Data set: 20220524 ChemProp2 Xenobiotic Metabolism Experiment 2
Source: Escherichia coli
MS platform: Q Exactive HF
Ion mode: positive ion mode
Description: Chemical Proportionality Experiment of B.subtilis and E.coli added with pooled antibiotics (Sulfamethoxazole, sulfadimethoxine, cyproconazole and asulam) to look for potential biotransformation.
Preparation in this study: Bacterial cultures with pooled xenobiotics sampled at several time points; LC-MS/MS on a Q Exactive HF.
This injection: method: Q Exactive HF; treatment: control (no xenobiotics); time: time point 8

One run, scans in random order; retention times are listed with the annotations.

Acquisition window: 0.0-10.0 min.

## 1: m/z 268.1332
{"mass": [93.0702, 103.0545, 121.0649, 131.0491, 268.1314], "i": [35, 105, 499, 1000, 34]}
Ion formula C17H18NO2+; adduct and structure open. RT 4.08 min.
Annotated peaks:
  103.0545 = C8H7+
  121.0649 = C8H9O+
  131.0491 = C9H7O+
  268.1314 = C17H18NO2+ precursor

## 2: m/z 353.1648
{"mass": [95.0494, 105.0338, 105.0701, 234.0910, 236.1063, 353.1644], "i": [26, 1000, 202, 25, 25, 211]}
Ion formula C24H21N2O+; adduct and structure open. RT 4.56 min.
Annotated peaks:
  105.0338 = C7H5O+
  105.0701 = C8H9+
  353.1644 = C24H21N2O+ precursor

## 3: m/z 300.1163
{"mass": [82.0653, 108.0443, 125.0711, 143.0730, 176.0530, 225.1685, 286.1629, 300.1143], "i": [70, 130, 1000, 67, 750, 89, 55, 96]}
Ion formula probably C16H18N3OS+. RT 4.03 min.
Annotated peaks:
  82.0653 = C5H8N+
  108.0443 = C6H6NO+
  125.0711 = C6H9N2O+
  176.0530 = C10H10NS+
  300.1143 = C16H18N3OS+ precursor

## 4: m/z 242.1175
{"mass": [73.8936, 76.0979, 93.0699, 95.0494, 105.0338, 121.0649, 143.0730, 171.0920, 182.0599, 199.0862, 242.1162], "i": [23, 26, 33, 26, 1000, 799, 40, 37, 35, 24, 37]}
Ion formula C15H16NO2+; adduct and structure open. RT 3.45 min.
Annotated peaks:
  105.0338 = C7H5O+
  121.0649 = C8H9O+
  242.1162 = C15H16NO2+ precursor

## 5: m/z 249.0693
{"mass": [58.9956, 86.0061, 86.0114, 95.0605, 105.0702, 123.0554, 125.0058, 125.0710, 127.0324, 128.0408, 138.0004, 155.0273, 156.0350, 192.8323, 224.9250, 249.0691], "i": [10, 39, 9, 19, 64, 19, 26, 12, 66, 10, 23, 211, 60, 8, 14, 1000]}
C12H13N2O2S+; most likely C12H12N2O2S as [M+H]+. No structure assigned. RT 3.31 min.
Annotated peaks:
  58.9956 = C2H3S+
  86.0061 = C3H4NS+
  95.0605 = C5H7N2+
  105.0702 = C8H9+
  123.0554 = C6H7N2O+
  125.0058 = C6H5OS+
  125.0710 = C6H9N2O+
  127.0324 = C5H7N2S+
  138.0004 = C6H4NOS+
  155.0273 = C6H7N2OS+
  156.0350 = C6H8N2OS+•
  249.0691 = C12H13N2O2S+ precursor

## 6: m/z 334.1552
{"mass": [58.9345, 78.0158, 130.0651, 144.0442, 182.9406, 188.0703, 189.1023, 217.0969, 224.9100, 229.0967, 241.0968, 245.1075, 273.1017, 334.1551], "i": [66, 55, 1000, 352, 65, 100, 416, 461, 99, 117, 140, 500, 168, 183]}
C20H20N3O2+; most likely C20H19N3O2 as [M+H]+. No structure assigned. Likely class: Indoles and derivatives. RT 3.55 min.
Annotated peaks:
  130.0651 = C9H8N+
  144.0442 = C9H6NO+
  188.0703 = C11H10NO2+
  189.1023 = C11H13N2O+
  217.0969 = C12H13N2O2+
  229.0967 = C13H13N2O2+
  241.0968 = C14H13N2O2+
  245.1075 = C17H13N2+
  273.1017 = C18H13N2O+
  334.1551 = C20H20N3O2+ precursor

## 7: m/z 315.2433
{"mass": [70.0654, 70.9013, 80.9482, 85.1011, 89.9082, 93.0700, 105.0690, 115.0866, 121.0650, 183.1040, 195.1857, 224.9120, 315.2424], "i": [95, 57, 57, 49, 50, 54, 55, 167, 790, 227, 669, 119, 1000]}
Best formula C20H30N2O as [M+H]+; not identified further. RT 4.43 min.
Annotated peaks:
  70.0654 = C4H8N+
  85.1011 = C6H13+
  93.0700 = C7H9+
  105.0690 = C8H9+
  115.0866 = C5H11N2O+
  121.0650 = C8H9O+
  183.1040 = C13H13N+•
  195.1857 = C12H23N2+
  315.2424 = C20H31N2O+ precursor

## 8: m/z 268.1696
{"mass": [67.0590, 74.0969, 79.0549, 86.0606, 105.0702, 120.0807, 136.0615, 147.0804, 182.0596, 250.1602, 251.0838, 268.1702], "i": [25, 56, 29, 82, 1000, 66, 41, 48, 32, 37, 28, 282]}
Ion formula C18H22NO+; adduct and structure open. RT 3.51 min.
Annotated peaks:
  74.0969 = C4H12N+
  86.0606 = C4H8NO+
  105.0702 = C8H9+
  120.0807 = C8H10N+
  147.0804 = C10H11O+
  268.1702 = C18H22NO+ precursor

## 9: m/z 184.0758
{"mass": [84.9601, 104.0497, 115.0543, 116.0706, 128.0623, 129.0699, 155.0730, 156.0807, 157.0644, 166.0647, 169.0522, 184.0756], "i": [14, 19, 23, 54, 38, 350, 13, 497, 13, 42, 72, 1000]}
Ion formula C12H10NO+; adduct and structure open. RT 4.13 min.
Annotated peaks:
  115.0543 = C9H7+
  129.0699 = C10H9+
  156.0807 = C11H10N+
  166.0647 = C12H8N+
  169.0522 = C11H7NO+•
  184.0756 = C12H10NO+ precursor

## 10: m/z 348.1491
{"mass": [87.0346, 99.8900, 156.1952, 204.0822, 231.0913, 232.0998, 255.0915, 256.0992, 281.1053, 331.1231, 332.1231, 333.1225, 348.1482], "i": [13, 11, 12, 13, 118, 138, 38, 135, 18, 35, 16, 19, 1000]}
C24H18N3+; most likely C24H17N3 as [M+H]+. No structure assigned. Likely class: Indoles and derivatives. RT 3.86 min.
Structure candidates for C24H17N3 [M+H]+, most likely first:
  2,3-bis(1H-indol-2-yl)-1H-indole, c1ccc2[nH]c(-c3[nH]c4ccccc4c3-c3cc4ccccc4[nH]3)cc2c1 0.10
  2,3-bis(1H-indol-3-yl)-1H-indole, c1ccc2c(-c3[nH]c4ccccc4c3-c3c[nH]c4ccccc34)c[nH]c2c1 0.10
  2,6-bis(1H-indol-2-yl)-1H-indole, c1ccc2[nH]c(-c3ccc4cc(-c5cc6ccccc6[nH]5)[nH]c4c3)cc2c1 0.09
  2-(5,12-dihydroindolo[3,2-c]carbazol-6-yl)aniline, Nc1ccccc1-c1cc2c3ccccc3[nH]c2c2c1[nH]c1ccccc12 0.05
  3,5-bis(1H-indol-2-yl)-1H-indole, c1ccc2[nH]c(-c3ccc4[nH]cc(-c5cc6ccccc6[nH]5)c4c3)cc2c1 0.04
  something else 0.62
Annotated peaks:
  231.0913 = C16H11N2+
  232.0998 = C16H12N2+•
  255.0915 = C18H11N2+
  256.0992 = C18H12N2+•
  331.1231 = C24H15N2+
  348.1482 = C24H18N3+ precursor

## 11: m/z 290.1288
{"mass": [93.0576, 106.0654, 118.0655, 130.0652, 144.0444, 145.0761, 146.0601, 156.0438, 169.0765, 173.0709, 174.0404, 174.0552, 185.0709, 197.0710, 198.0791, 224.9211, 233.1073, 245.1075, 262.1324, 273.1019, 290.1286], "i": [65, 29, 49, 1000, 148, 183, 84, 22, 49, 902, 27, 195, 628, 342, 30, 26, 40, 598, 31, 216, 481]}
Ion formula C18H16N3O+; adduct and structure open. RT 3.63 min.
Structure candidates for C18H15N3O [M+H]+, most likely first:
  2,2-bis(1H-indol-3-yl)acetamide, NC(=O)C(c1c[nH]c2ccccc12)c1c[nH]c2ccccc12 0.13
  O=C1CC2c3ccccc3NC2c2[nH]c3ccccc3c2N1 0.07
  O=C(NCc1c[nH]c2ccccc12)c1cc2ccccc2[nH]1 (in silico) 0.05
  3-(1H-indol-3-ylmethyl)-1,3-dihydro-1,4-benzodiazepin-2-one, O=C1Nc2ccccc2C=NC1Cc1c[nH]c2ccccc12 0.04
  something else 0.71
Annotated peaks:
  118.0655 = C8H8N+
  130.0652 = C9H8N+
  144.0444 = C9H6NO+
  145.0761 = C9H9N2+
  146.0601 = C9H8NO+
  169.0765 = C11H9N2+
  173.0709 = C10H9N2O+
  185.0709 = C11H9N2O+
  197.0710 = C12H9N2O+
  233.1073 = C16H13N2+
  245.1075 = C17H13N2+
  273.1019 = C18H13N2O+
  290.1286 = C18H16N3O+ precursor

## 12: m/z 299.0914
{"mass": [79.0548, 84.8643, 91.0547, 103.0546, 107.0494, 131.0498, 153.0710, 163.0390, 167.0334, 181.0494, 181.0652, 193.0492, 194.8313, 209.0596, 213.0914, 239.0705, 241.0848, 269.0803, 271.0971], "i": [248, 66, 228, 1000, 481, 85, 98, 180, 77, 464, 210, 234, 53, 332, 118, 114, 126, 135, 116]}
Ion formula C17H15O5+; adduct and structure open. RT 4.22 min.
Annotated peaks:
  79.0548 = C6H7+
  91.0547 = C7H7+
  103.0546 = C8H7+
  107.0494 = C7H7O+
  131.0498 = C9H7O+
  153.0710 = C12H9+
  163.0390 = C9H7O3+
  167.0334 = C8H7O4+
  181.0494 = C9H9O4+
  181.0652 = C13H9O+
  193.0492 = C10H9O4+
  209.0596 = C14H9O2+
  213.0914 = C14H13O2+
  239.0705 = C15H11O3+
  269.0803 = C16H13O4+
  271.0971 = C16H15O4+

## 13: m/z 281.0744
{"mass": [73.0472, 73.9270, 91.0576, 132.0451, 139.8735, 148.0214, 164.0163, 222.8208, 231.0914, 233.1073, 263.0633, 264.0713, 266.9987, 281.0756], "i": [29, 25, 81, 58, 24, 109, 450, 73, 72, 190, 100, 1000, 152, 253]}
C16H13N2OS+; most likely C16H12N2OS as [M+H]+. No structure assigned. RT 3.66 min.
Structure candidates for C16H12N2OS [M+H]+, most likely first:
  3-(1H-indol-3-ylsulfinyl)-1H-indole, O=S(c1c[nH]c2ccccc12)c1c[nH]c2ccccc12 0.34
  2-(1H-indol-2-ylsulfinyl)-1H-indole, O=S(c1cc2ccccc2[nH]1)c1cc2ccccc2[nH]1 0.10
  something else 0.56
Annotated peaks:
  132.0451 = C8H6NO+
  148.0214 = C8H6NS+
  164.0163 = C8H6NOS+
  231.0914 = C16H11N2+
  233.1073 = C16H13N2+
  263.0633 = C16H11N2S+
  264.0713 = C16H12N2S+•
  281.0756 = C16H13N2OS+ precursor

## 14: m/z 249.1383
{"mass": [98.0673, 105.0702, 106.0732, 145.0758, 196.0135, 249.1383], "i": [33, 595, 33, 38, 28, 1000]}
Ion formula C17H17N2+; adduct and structure open. RT 3.49 min.
Annotated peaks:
  105.0702 = C8H9+
  145.0758 = C9H9N2+
  249.1383 = C17H17N2+ precursor

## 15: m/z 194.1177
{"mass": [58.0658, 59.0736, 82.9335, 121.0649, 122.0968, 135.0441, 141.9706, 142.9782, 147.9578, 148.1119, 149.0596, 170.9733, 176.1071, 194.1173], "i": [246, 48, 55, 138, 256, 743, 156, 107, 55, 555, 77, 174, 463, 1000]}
C11H16NO2+; most likely C11H15NO2 as [M+H]+. No structure assigned. RT 3.10 min.
Annotated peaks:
  58.0658 = C3H8N+
  121.0649 = C8H9O+
  122.0968 = C8H12N+
  135.0441 = C8H7O2+
  148.1119 = C10H14N+
  149.0596 = C9H9O2+
  176.1071 = C11H14NO+
  194.1173 = C11H16NO2+ precursor

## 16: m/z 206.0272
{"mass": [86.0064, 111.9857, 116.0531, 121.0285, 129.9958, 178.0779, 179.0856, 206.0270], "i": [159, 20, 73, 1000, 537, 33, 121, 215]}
Ion formula C10H8NO2S+; adduct and structure open. Likely class: Organooxygen compounds. RT 3.66 min.
Annotated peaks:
  86.0064 = C3H4NS+
  121.0285 = C7H5O2+
  129.9958 = C4H4NO2S+
  206.0270 = C10H8NO2S+ precursor

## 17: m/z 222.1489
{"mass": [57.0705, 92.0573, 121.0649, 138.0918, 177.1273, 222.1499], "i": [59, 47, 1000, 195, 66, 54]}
Ion formula C13H20NO2+; adduct and structure open. RT 3.15 min.
Annotated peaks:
  57.0705 = C4H9+
  121.0649 = C8H9O+
  138.0918 = C8H12NO+
  177.1273 = C12H17O+
  222.1499 = C13H20NO2+ precursor

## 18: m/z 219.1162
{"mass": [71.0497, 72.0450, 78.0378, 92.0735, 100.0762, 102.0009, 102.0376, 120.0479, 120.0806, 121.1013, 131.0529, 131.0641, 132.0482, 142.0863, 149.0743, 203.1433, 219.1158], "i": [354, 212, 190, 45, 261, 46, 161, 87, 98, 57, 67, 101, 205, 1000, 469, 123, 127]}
C9H19N2O2S+; most likely C9H18N2O2S as [M+H]+. No structure assigned. Likely class: Carboxylic acids and derivatives. RT 3.06 min.
Structure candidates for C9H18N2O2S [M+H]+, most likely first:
  CC(C)C(=O)NCCC(=O)NCCS (in silico) 0.16
  N-[3-oxo-3-(2-sulfanylethylamino)propyl]butanamide, CCCC(=O)NCCC(=O)NCCS 0.08
  something else 0.76
Annotated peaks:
  71.0497 = C4H7O+
  72.0450 = C3H6NO+
  78.0378 = C2H8NS+
  100.0762 = C5H10NO+
  102.0009 = C3H4NOS+
  102.0376 = C4H8NS+
  120.0479 = C4H10NOS+
  120.0806 = C8H10N+
  121.1013 = C9H13+
  131.0529 = C6H11OS+
  131.0641 = C5H11N2S+
  132.0482 = C5H10NOS+
  142.0863 = C7H12NO2+
  149.0743 = C5H13N2OS+
  219.1158 = C9H19N2O2S+ precursor

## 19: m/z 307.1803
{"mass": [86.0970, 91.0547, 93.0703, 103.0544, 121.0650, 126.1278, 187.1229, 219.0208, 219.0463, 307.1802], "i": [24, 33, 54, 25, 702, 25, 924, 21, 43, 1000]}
Ion formula C20H23N2O+; adduct and structure open. RT 3.28 min.
Annotated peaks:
  93.0703 = C7H9+
  121.0650 = C8H9O+
  187.1229 = C12H15N2+
  307.1802 = C20H23N2O+ precursor

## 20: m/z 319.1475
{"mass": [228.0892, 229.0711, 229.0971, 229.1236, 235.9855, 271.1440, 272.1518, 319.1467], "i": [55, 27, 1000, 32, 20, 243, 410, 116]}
Best formula C17H22N2O2S as [M+H]+; not identified further. RT 4.29 min.
Annotated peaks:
  229.0971 = C13H13N2O2+
  271.1440 = C16H19N2O2+
  272.1518 = C16H20N2O2+•
  319.1467 = C17H23N2O2S+ precursor

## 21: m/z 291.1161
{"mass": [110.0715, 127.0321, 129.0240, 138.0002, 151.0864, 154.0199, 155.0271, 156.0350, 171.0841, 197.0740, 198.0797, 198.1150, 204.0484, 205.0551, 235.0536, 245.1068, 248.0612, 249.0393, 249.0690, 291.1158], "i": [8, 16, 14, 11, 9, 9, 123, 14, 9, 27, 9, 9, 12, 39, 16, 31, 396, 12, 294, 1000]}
Ion formula C15H19N2O2S+; adduct and structure open. RT 4.68 min.
Annotated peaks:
  127.0321 = C5H7N2S+
  155.0271 = C6H7N2OS+
  197.0740 = C9H13N2OS+
  248.0612 = C12H12N2O2S+•
  249.0690 = C12H13N2O2S+
  291.1158 = C15H19N2O2S+ precursor

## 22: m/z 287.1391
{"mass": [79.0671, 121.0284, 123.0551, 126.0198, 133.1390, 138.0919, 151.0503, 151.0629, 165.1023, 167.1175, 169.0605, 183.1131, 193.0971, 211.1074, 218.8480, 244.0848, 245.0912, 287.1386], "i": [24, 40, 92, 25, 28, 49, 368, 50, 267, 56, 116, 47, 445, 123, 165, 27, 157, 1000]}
C16H19N2O3+; most likely C16H18N2O3 as [M+H]+. No structure assigned. RT 3.96 min.
Annotated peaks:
  121.0284 = C7H5O2+
  123.0551 = C6H7N2O+
  138.0919 = C8H12NO+
  151.0503 = C7H7N2O2+
  151.0629 = C8H9NO2+•
  165.1023 = C9H13N2O+
  167.1175 = C9H15N2O+
  169.0605 = C7H9N2O3+
  183.1131 = C9H15N2O2+
  193.0971 = C10H13N2O2+
  211.1074 = C10H15N2O3+
  287.1386 = C16H19N2O3+ precursor

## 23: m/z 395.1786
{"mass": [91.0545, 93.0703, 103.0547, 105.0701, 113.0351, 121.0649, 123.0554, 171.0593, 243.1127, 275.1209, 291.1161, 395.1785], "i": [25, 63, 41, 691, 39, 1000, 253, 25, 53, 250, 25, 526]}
Ion formula C23H27N2O2S+; adduct and structure open. RT 3.92 min.
Annotated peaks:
  93.0703 = C7H9+
  103.0547 = C8H7+
  105.0701 = C8H9+
  121.0649 = C8H9O+
  123.0554 = C6H7N2O+
  243.1127 = C14H15N2O2+
  275.1209 = C15H19N2OS+
  395.1785 = C23H27N2O2S+ precursor
